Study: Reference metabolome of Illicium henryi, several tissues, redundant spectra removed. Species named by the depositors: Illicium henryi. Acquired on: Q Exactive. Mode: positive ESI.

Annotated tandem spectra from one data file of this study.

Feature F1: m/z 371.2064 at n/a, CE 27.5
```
55.0186 [5.90]
69.0342 [9.90]
69.0706 [15.80]
79.0548 [6.50] C6H7+
81.0703 [8.70] C6H9+
85.0290 [19.10] C4H5O2+
91.0546 [8.70] C7H7+
93.0703 [27.20] C7H9+
95.0860 [6.10] C7H11+
97.0287 [6.40] C5H5O2+
105.0702 [11.60] C8H9+
107.0858 [20.40] C8H11+
109.1015 [6.00] C8H13+
119.0855 [11.50] C9H11+
121.0649 [16.20] C8H9O+
121.1013 [15.91] C9H13+
123.0806 [5.30] C8H11O+
131.0855 [12.90] C10H11+
133.1012 [18.30] C10H13+
135.0803 [12.30] C9H11O+
137.0959 [5.10] C9H13O+
145.1011 [6.30] C11H13+
147.1167 [45.70] C11H15+
149.0961 [11.60] C10H13O+
149.1324 [15.10] C11H17+
173.1324 [16.50] C13H17+ (loss of C6H14O7)
191.1428 [100.00] C13H19O+ (loss of C6H12O6)
209.1537 [24.60] C13H21O2+ (loss of C6H10O5)
```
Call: Level 3: related to the [M+H]+ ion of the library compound, CC1=C(CCC(C)OC2OC(CO)C(O)C(O)C2O)C(C)(C)CC(=O)C1, with -H2 (-2.0157 Da). Ion C19H31O7+, neutral C19H30O7. The formula is firmer than the structure.

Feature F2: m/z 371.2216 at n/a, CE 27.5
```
55.0549 [3.30]
67.0549 [5.90] C5H7+
69.0706 [4.90]
79.0547 [9.10] C6H7+
81.0705 [10.60] C6H9+
91.0546 [16.80] C7H7+
93.0703 [15.80] C7H9+
95.0494 [3.70] C6H7O+
95.0858 [7.30] C7H11+
103.0545 [40.60] C8H7+
105.0701 [17.90] C8H9+
107.0858 [12.10] C8H11+
109.1016 [4.30] C8H13+
117.0700 [4.10] C9H9+
119.0857 [13.40] C9H11+
121.1014 [4.10] C9H13+
131.0491 [100.00] C9H7O+
131.0854 [10.50] C10H11+
133.1012 [7.30] C10H13+
135.1168 [4.20] C10H15+
143.0854 [3.20] C11H11+
145.1011 [14.90] C11H13+
159.1167 [7.90] C12H15+
161.1327 [3.50] C12H17+
187.1478 [3.20] C14H19+ (loss of C9H12O4)
201.1635 [18.90] C15H21+ (loss of C8H10O4)
205.1587 [5.60] C14H21O+ (loss of C9H10O3)
353.2102 [6.00]
```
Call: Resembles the [M+H]+ spectrum of Cinnamoylechinadiol (CC1=CCCC2(C)OC2C(O)C(C(C)C)C(OC(=O)C=Cc2ccccc2)C1, m/z 385.2373); the precursor differs by -CH2. That gives C23H30O4 ([M+H]+). Likely change: one CH2 fewer (demethylated form or lower homolog). The link is tentative.

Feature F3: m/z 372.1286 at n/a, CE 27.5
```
89.0389 [4.80] C7H5+
95.0495 [2.60]
107.0493 [2.50]
117.0336 [10.10] C8H5O+
121.1012 [2.10]
135.0439 [22.90] C8H7O2+
145.0282 [17.60] C9H5O2+
163.0387 [100.00] C9H7O3+
```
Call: Likely formula C16H18O9 ([M+NH4]+, ion C16H22NO9+). Class: Cinnamic acids and derivatives.
Candidates for C16H18O9 [M+NH4]+, with the chance of each: Chlorogenic Acid, O=C(C=Cc1ccc(O)c(O)c1)OC1CC(O)(C(=O)O)CC(O)C1O, p=10% | something else, p=90%

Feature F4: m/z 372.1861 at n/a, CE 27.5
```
55.0187 [9.50] C3H3O+
57.0343 [18.60] C3H5O+
61.0291 [13.10] C2H5O2+
69.0342 [37.60] C4H5O+
72.0814 [4.50]
73.0290 [21.40] C3H5O2+
81.0340 [12.10] C5H5O+
83.0496 [5.50] C5H7O+
84.0450 [10.40]
85.0289 [100.00] C4H5O2+
87.0446 [10.50] C4H7O2+
91.0394 [4.90] C3H7O3+
95.0493 [5.30] C6H7O+
97.0287 [42.99] C5H5O2+
99.0444 [8.00] C5H7O2+
109.0287 [12.60] C6H5O2+
111.0443 [9.70] C6H7O2+
115.0391 [13.10] C5H7O3+
127.0390 [26.29] C6H7O3+
129.0545 [9.20] C6H9O3+
133.0494 [11.80] C5H9O4+
145.0494 [35.89] C6H9O4+
147.0648 [6.20] C6H11O4+
148.0605 [4.90]
157.0498 [4.70] C7H9O4+
163.0598 [15.70] C6H11O5+
193.0704 [9.60] C7H13O6+ (loss of C7H17NO4)
223.1174 [4.50] C9H19O6+ (loss of C5H11NO4)
```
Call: Likely formula C14H26O10 ([M+NH4]+, ion C14H30NO10+). Class: Organooxygen compounds.
Candidates for C14H26O10 [M+NH4]+, with the chance of each: CCCOC1OC(COC2OCC(O)C(O)C2O)C(O)C(O)C1O, p=24% | CC(C)OC1OC(COC2OCC(O)C(O)C2O)C(O)C(O)C1O, p=4% | something else, p=72%

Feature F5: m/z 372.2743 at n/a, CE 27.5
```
53.0394 [2.70]
55.0551 [10.70] C4H7+
56.9656 [3.00]
57.0707 [3.40]
67.0549 [9.30] C5H7+
69.0706 [3.40]
71.0497 [6.40] C4H7O+
79.0549 [7.20] C6H7+
81.0704 [30.00] C6H9+
83.0861 [21.40] C6H11+
91.0547 [13.60] C7H7+
93.0703 [35.79] C7H9+
95.0496 [8.90] C6H7O+
95.0859 [8.20] C7H11+
98.9758 [5.50]
105.0701 [10.70] C8H9+
107.0858 [97.51] C8H11+
109.0651 [4.90] C7H9O+
109.1015 [14.00] C8H13+
111.0806 [6.70] C7H11O+
116.9865 [5.60]
119.0857 [3.30]
123.1169 [100.00] C9H15+
133.1011 [12.10] C10H13+
135.1169 [3.80]
151.1117 [16.10] C10H15O+
169.1221 [34.20] C10H17O2+
349.1327 [3.60]
```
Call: Likely formula C20H34O5 ([M+NH4]+, ion C20H38NO5+).

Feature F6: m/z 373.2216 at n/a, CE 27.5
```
55.0550 [16.10] C4H7+
67.0549 [15.10] C5H7+
69.0705 [9.30] C5H9+
79.0548 [9.90] C6H7+
81.0339 [9.00] C5H5O+
81.0703 [16.50] C6H9+
83.0496 [14.20] C5H7O+
85.0288 [20.30] C4H5O2+
91.0545 [14.10] C7H7+
93.0702 [30.30] C7H9+
95.0495 [40.70] C6H7O+
95.0858 [23.80] C7H11+
97.0289 [9.10] C5H5O2+
99.0807 [65.19] C6H11O+
105.0701 [16.30] C8H9+
107.0857 [25.39] C8H11+
109.1014 [34.40] C8H13+
119.0856 [33.50] C9H11+
121.1013 [11.40] C9H13+
133.1011 [91.31] C10H13+
135.1165 [17.50] C10H15+
137.0596 [47.29] C8H9O2+
137.0958 [36.21] C9H13O+
149.0228 [13.70] C8H5O3+
175.1478 [19.70] C13H19+ (loss of C6H14O7)
179.0336 [100.00] C9H7O4+ (loss of C10H26O3)
193.1585 [35.69] C13H21O+ (loss of C6H12O6)
211.1689 [31.69] C13H23O2+ (loss of C6H10O5)
```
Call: Likely formula C19H32O7 ([M+H]+, ion C19H33O7+).

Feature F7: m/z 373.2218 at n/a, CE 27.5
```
55.0551 [13.70] C4H7+
67.0550 [14.60] C5H7+
69.0341 [10.30] C4H5O+
69.0706 [10.70] C5H9+
79.0548 [10.70] C6H7+
81.0704 [16.60] C6H9+
83.0497 [14.20] C5H7O+
85.0288 [17.80] C4H5O2+
91.0546 [15.80] C7H7+
93.0703 [30.40] C7H9+
95.0494 [41.50] C6H7O+
95.0858 [20.90] C7H11+
99.0807 [58.40] C6H11O+
105.0701 [16.10] C8H9+
107.0857 [26.90] C8H11+
109.1015 [33.30] C8H13+
119.0857 [32.10] C9H11+
121.1010 [11.80] C9H13+
133.1011 [82.71] C10H13+
135.0806 [10.10] C9H11O+
135.1168 [18.10] C10H15+
137.0596 [45.19] C8H9O2+
137.0959 [37.30] C9H13O+
149.0229 [13.79] C8H5O3+
175.1478 [24.40] C13H19+ (loss of C6H14O7)
179.0336 [100.00] C9H7O4+ (loss of C10H26O3)
193.1585 [34.11] C13H21O+ (loss of C6H12O6)
211.1691 [31.20] C13H23O2+ (loss of C6H10O5)
```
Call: Likely formula C19H32O7 ([M+H]+, ion C19H33O7+).

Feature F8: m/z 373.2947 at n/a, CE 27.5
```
55.0551 [23.30] C4H7+
67.0550 [26.61] C5H7+
69.0706 [52.00] C5H9+
79.0549 [22.80] C6H7+
81.0704 [100.00] C6H9+
83.0861 [23.21] C6H11+
85.0653 [15.80] C5H9O+
91.0547 [19.40] C7H7+
93.0703 [51.51] C7H9+
95.0495 [11.90] C6H7O+
95.0859 [56.30] C7H11+
97.0651 [10.90] C6H9O+
99.0443 [14.60] C5H7O2+
105.0701 [43.60] C8H9+
107.0859 [51.90] C8H11+
109.0650 [16.10] C7H9O+
109.1014 [42.50] C8H13+
119.0858 [23.90] C9H11+
121.1013 [32.40] C9H13+
123.0807 [11.60] C8H11O+
123.1169 [23.00] C9H15+
133.1011 [24.90] C10H13+
135.1166 [32.01] C10H15+
145.1015 [10.20] C11H13+
147.1169 [34.40] C11H15+
151.1118 [40.70] C10H15O+
319.2626 [32.01] C21H35O2+ (loss of 3 H2O)
337.2734 [37.70] C21H37O3+ (loss of 2 H2O)
```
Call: Likely formula C21H40O5 ([M+H]+, ion C21H41O5+).

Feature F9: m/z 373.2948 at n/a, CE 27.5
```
55.0550 [19.90] C4H7+
67.0549 [22.00] C5H7+
69.0705 [50.78] C5H9+
79.0547 [15.30] C6H7+
81.0704 [100.00] C6H9+
83.0861 [10.30] C6H11+
85.0652 [11.10] C5H9O+
91.0547 [10.60] C7H7+
93.0703 [42.70] C7H9+
95.0859 [55.32] C7H11+
105.0701 [33.20] C8H9+
107.0858 [34.30] C8H11+
109.0652 [10.80]
109.1015 [28.59] C8H13+
119.0857 [16.80] C9H11+
121.1013 [18.40] C9H13+
123.1168 [18.10] C9H15+
133.1010 [15.80]
135.1167 [24.90] C10H15+
137.1320 [13.60] C10H17+
147.1167 [31.40] C11H15+
149.1325 [16.00] C11H17+
151.1116 [10.00] C10H15O+
161.1322 [11.30]
165.1270 [10.60] C11H17O+
195.1374 [11.00]
319.2619 [26.29]
337.2729 [17.80]
```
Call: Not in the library, but it fragments like FA 18:1;O2 offset by +58.0419 = +C3H6O. That gives C21H40O5 ([M+H]+). The formula is firmer than the structure.

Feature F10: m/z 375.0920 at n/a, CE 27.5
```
69.0342 [3.50]
81.0340 [4.00] C5H5O+
85.0289 [5.60] C4H5O2+
87.0081 [2.50]
97.0287 [2.10]
109.0286 [2.70]
117.0337 [2.00]
127.0389 [100.00] C6H7O3+
145.0282 [5.20] C9H5O2+
146.0318 [2.10]
163.0388 [3.10]
177.0542 [6.80] C10H9O3+ (loss of C5H10O8)
178.0579 [4.70]
195.0651 [2.30]
```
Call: Likely formula C15H18O11 ([M+H]+, ion C15H19O11+).
Candidates for C15H18O11 [M+H]+, with the chance of each: Cc1occc(=O)c1OC1OC(COC(=O)CC(=O)O)C(O)C(O)C1O (in silico), p=20% | something else, p=80%

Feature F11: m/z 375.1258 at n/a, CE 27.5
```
213.0730 [100.00] C8H14NaO5+ (loss of C6H10O5)
375.1253 [37.79] precursor
```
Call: Likely formula C14H24O10 ([M+Na]+, ion C14H24NaO10+).

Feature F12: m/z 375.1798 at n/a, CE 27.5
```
79.0549 [3.90] C6H7+
81.0703 [2.80] C6H9+
91.0546 [4.30] C7H7+
94.0415 [3.50]
95.0495 [2.40]
103.0545 [11.20] C8H7+
105.0701 [7.50] C8H9+
107.0495 [5.90] C7H7O+
115.0543 [2.30]
122.0362 [11.40] C7H6O2+•
123.0441 [3.20]
131.0491 [16.10] C9H7O+
133.0648 [5.70] C9H9O+
135.0805 [6.10] C9H11O+
137.0596 [100.00] C8H9O2+
151.0750 [4.20] C9H11O2+
161.0595 [2.60] C10H9O2+
163.0752 [22.71] C10H11O2+
167.0700 [35.11] C9H11O3+
175.0752 [3.50] C11H11O2+
193.0862 [2.60] C11H13O3+ (loss of C10H14O3)
325.1436 [3.00] C20H21O4+ (loss of CH6O2)
357.1703 [2.50] C21H25O5+ (loss of H2O)
```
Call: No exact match. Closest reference: Secoisolariciresinol, COc1cc(CC(CO)C(CO)Cc2ccc(O)c(OC)c2)ccc1O ([M+H-H2O]+ 345.1697), shifted by +30.0106 (+CH2O). That gives C21H27O6+. The formula is firmer than the structure.

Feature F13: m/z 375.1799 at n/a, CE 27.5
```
79.0546 [4.60] C6H7+
81.0704 [3.30]
91.0546 [24.50] C7H7+
94.0417 [4.20]
103.0546 [12.60] C8H7+
105.0701 [6.70] C8H9+
107.0493 [7.50] C7H7O+
119.0492 [32.10] C8H7O+
122.0364 [11.70] C7H6O2+•
123.0447 [3.30]
131.0491 [12.70] C9H7O+
133.0648 [6.00] C9H9O+
135.0804 [7.10] C9H11O+
137.0596 [100.00] C8H9O2+
147.0439 [79.00] C9H7O2+
151.0752 [4.70] C9H11O2+
163.0751 [22.09] C10H11O2+
167.0700 [34.59] C9H11O3+
175.0750 [2.80]
178.1221 [2.50]
193.0854 [3.30]
197.0118 [2.30]
211.0280 [2.90]
256.0629 [3.60]
274.0717 [2.50]
325.1432 [2.40]
357.1689 [2.60]
373.0953 [4.50]
```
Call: The ion is C21H27O6+.

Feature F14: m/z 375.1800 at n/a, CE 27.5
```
69.0706 [2.50]
79.0546 [2.70]
81.0704 [5.30] C6H9+
91.0545 [4.40] C7H7+
93.0702 [4.30] C7H9+
95.0858 [7.80] C7H11+
105.0701 [13.50] C8H9+
107.0858 [7.60] C8H11+
115.0541 [3.40]
117.0702 [4.40] C9H9+
121.1013 [11.10] C9H13+
123.0802 [3.10]
125.0959 [7.00] C8H13O+
133.0647 [11.00] C9H9O+
135.1168 [2.80]
137.1323 [3.40]
151.0752 [14.20] C9H11O2+
161.0595 [9.60] C10H9O2+
162.0673 [3.90]
167.0701 [17.50] C9H11O3+
175.0755 [2.80]
177.0908 [100.00] C11H13O2+ (loss of C10H14O4)
177.1634 [14.00] C13H21+ (loss of C8H6O6)
193.0857 [29.39] C11H13O3+ (loss of C10H14O3)
195.1011 [5.70] C11H15O3+ (loss of C10H12O3)
195.1738 [5.40] C13H23O+ (loss of C8H4O5)
213.1850 [3.30]
221.1171 [4.60] C13H17O3+ (loss of C8H10O3)
```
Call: The ion is C21H27O6+.

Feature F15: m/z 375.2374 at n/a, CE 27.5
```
55.0550 [32.20] C4H7+
57.0343 [15.91] C3H5O+
61.0291 [18.90] C2H5O2+
67.0549 [15.30] C5H7+
69.0342 [52.00] C4H5O+
69.0705 [62.50] C5H9+
81.0340 [21.59] C5H5O+
81.0704 [36.40] C6H9+
83.0496 [17.30] C5H7O+
83.0860 [13.50] C6H11+
85.0289 [100.00] C4H5O2+
85.0653 [27.00] C5H9O+
93.0702 [19.40] C7H9+
95.0859 [52.59] C7H11+
97.0287 [36.21] C5H5O2+
97.1015 [14.50] C7H13+
99.0806 [24.19] C6H11O+
107.0857 [36.30] C8H11+
109.0289 [12.90] C6H5O2+
109.1014 [21.00] C8H13+
121.1013 [41.99] C9H13+
127.0391 [20.90] C6H7O3+
135.1167 [20.80] C10H15+
137.1326 [18.20] C10H17+
177.1635 [68.90] C13H21+ (loss of C6H14O7)
195.1738 [25.00] C13H23O+ (loss of C6H12O6)
213.1846 [56.88] C13H25O2+ (loss of C6H10O5)
375.2366 [14.29] precursor
```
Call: The ion is C19H35O7+.

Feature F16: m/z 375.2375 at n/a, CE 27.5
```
55.0551 [36.01] C4H7+
61.0292 [17.40] C2H5O2+
67.0550 [15.91] C5H7+
69.0342 [47.00] C4H5O+
69.0706 [63.38] C5H9+
81.0340 [17.80] C5H5O+
81.0704 [36.50] C6H9+
83.0859 [11.80] C6H11+
85.0289 [100.00] C4H5O2+
85.0653 [22.40] C5H9O+
87.0445 [10.20] C4H7O2+
93.0702 [21.20] C7H9+
95.0859 [52.69] C7H11+
97.0288 [36.50] C5H5O2+
97.1017 [13.90] C7H13+
99.0807 [29.91] C6H11O+
107.0858 [30.69] C8H11+
109.1014 [21.70] C8H13+
113.0965 [9.70] C7H13O+
121.1012 [42.60] C9H13+
125.0963 [9.90] C8H13O+
127.0388 [20.10] C6H7O3+
135.1167 [15.80] C10H15+
137.1323 [18.60] C10H17+
153.1272 [13.50] C10H17O+
177.1635 [70.41] C13H21+ (loss of C6H14O7)
195.1739 [32.50] C13H23O+ (loss of C6H12O6)
213.1848 [54.88] C13H25O2+ (loss of C6H10O5)
```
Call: The ion is C19H35O7+.

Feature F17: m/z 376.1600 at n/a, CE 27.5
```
53.0393 [4.40] C4H5+
55.0186 [4.80] C3H3O+
57.0342 [6.90] C3H5O+
61.0292 [12.60] C2H5O2+
69.0341 [19.30] C4H5O+
73.0290 [4.50] C3H5O2+
79.0547 [10.20] C6H7+
81.0341 [8.50] C5H5O+
85.0289 [69.68] C4H5O2+
91.0547 [25.20] C7H7+
97.0288 [20.90] C5H5O2+
107.0493 [23.90] C7H7O+
109.0286 [5.50] C6H5O2+
117.0699 [4.70] C9H9+
119.0491 [69.38] C8H7O+
121.0647 [12.00] C8H9O+
127.0387 [17.30] C6H7O3+
135.0440 [33.79] C8H7O2+
135.0799 [2.30]
137.0596 [39.11] C8H9O2+
145.0490 [9.30] C6H9O4+
147.0439 [94.58] C9H7O2+
149.0596 [20.70] C9H9O2+
151.0387 [2.70]
151.0754 [11.10] C9H11O2+
161.0592 [6.60] C10H9O2+
167.0701 [43.70] C9H11O3+
179.0699 [100.00] C10H11O3+ (loss of C6H15NO6)
```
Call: Likely formula C16H22O9 ([M+NH4]+, ion C16H26NO9+).
Candidates for C16H22O9 [M+NH4]+, with the chance of each: COc1cc(C2OC3OC(CO)C(O)C(O)C3OC2CO)ccc1O, p=4% | COc1cc(C2OC2CO)ccc1OC1OC(CO)C(O)C(O)C1O (in silico), p=4% | COc1cc(C2OC3C(OC2CO)OC(CO)C(O)C3O)ccc1O, p=3% | something else, p=89%

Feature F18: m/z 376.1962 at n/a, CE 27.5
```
85.0290 [14.70] C4H5O2+
91.0547 [3.30] C7H7+
93.0702 [8.40] C7H9+
95.0494 [2.80] C6H7O+
97.0289 [4.50] C5H5O2+
105.0702 [6.20] C8H9+
107.0858 [27.29] C8H11+
109.1012 [2.20]
119.0857 [3.20] C9H11+
121.0646 [2.30] C8H9O+
133.1011 [26.90] C10H13+
135.1167 [27.49] C10H15+
137.0959 [2.20] C9H13O+
151.1113 [2.00]
161.0960 [14.29] C11H13O+
179.1064 [48.39] C11H15O2+ (loss of C6H15NO6)
197.1170 [100.00] C11H17O3+ (loss of C6H13NO5)
359.1691 [3.60]
```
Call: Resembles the [M+NH4]+ spectrum of 12:4+3O fatty acyl hexoside (O=C(O)CC1CCC(=O)C1CC=CCCOC1OC(CO)C(O)C(O)C1O, m/z 406.2072); the precursor differs by -CH2O. So [M+NH4]+ of C17H26O8. The formula is firmer than the structure.

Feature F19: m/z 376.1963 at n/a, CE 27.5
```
53.0393 [3.80]
55.0550 [4.60] C4H7+
67.0549 [5.60] C5H7+
69.0342 [4.70] C4H5O+
69.0705 [6.60] C5H9+
79.0547 [12.70] C6H7+
81.0339 [3.80]
81.0704 [16.50] C6H9+
85.0291 [10.10] C4H5O2+
91.0545 [6.60] C7H7+
93.0701 [17.10] C7H9+
95.0495 [11.40] C6H7O+
95.0858 [4.20] C7H11+
105.0702 [8.30] C8H9+
107.0858 [17.90] C8H11+
109.0650 [39.40] C7H9O+
109.1013 [9.30] C8H13+
121.0647 [4.40] C8H9O+
123.0442 [12.81] C7H7O2+
123.0805 [13.60] C8H11O+
123.1169 [7.80] C9H15+
133.1010 [15.10] C10H13+
135.0802 [3.90]
141.0543 [18.99] C7H9O3+
151.1116 [100.00] C10H15O+
161.0959 [8.30] C11H13O+
179.1064 [52.78] C11H15O2+ (loss of C6H15NO6)
197.1170 [28.49] C11H17O3+ (loss of C6H13NO5)
```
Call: Likely formula C17H26O8 ([M+NH4]+, ion C17H30NO8+).

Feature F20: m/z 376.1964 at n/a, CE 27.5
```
69.0342 [9.10] C4H5O+
69.0705 [3.80]
79.0548 [4.30] C6H7+
81.0704 [13.00] C6H9+
83.0496 [3.50]
85.0289 [2.70]
91.0546 [6.70] C7H7+
93.0703 [9.00] C7H9+
97.0287 [13.79] C5H5O2+
105.0702 [19.90] C8H9+
107.0857 [12.00] C8H11+
109.0651 [2.40]
111.0443 [100.00] C6H7O2+
119.0856 [3.40]
121.0649 [2.80]
121.1011 [2.30]
128.0619 [2.40]
133.1011 [30.30] C10H13+
143.0854 [6.30] C11H11+
146.0724 [7.80]
151.1118 [2.60]
161.0959 [34.01] C11H13O+
179.1064 [49.61] C11H15O2+ (loss of C6H15NO6)
197.1174 [4.40] C11H17O3+ (loss of C6H13NO5)
```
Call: Likely formula C17H26O8 ([M+NH4]+, ion C17H30NO8+).

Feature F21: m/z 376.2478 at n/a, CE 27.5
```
57.0707 [100.00] C4H9+
67.0549 [4.50] C5H7+
69.0705 [2.20]
79.0548 [3.20]
81.0704 [6.40] C6H9+
85.0653 [51.71] C5H9O+
91.0546 [7.80] C7H7+
93.0702 [8.90] C7H9+
95.0498 [2.10]
95.0859 [11.00] C7H11+
105.0337 [4.50] C7H5O+
105.0701 [7.50] C8H9+
107.0859 [5.60] C8H11+
117.0701 [3.10]
119.0855 [28.91] C9H11+
131.0855 [3.80]
133.1011 [3.10]
135.1168 [3.00]
137.0956 [3.20]
145.1010 [4.50] C11H13+
151.1118 [3.90]
163.1114 [3.00]
201.1644 [2.40]
219.1741 [22.30] C15H23O+ (loss of C7H11NO3)
```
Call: Likely formula C22H30O4 ([M+NH4]+, ion C22H34NO4+).

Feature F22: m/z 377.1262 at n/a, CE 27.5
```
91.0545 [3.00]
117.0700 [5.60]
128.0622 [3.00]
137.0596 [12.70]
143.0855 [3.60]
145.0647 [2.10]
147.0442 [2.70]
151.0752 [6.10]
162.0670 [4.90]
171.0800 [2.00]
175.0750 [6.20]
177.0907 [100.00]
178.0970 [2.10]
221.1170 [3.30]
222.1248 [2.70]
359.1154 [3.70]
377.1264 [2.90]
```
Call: No annotation.
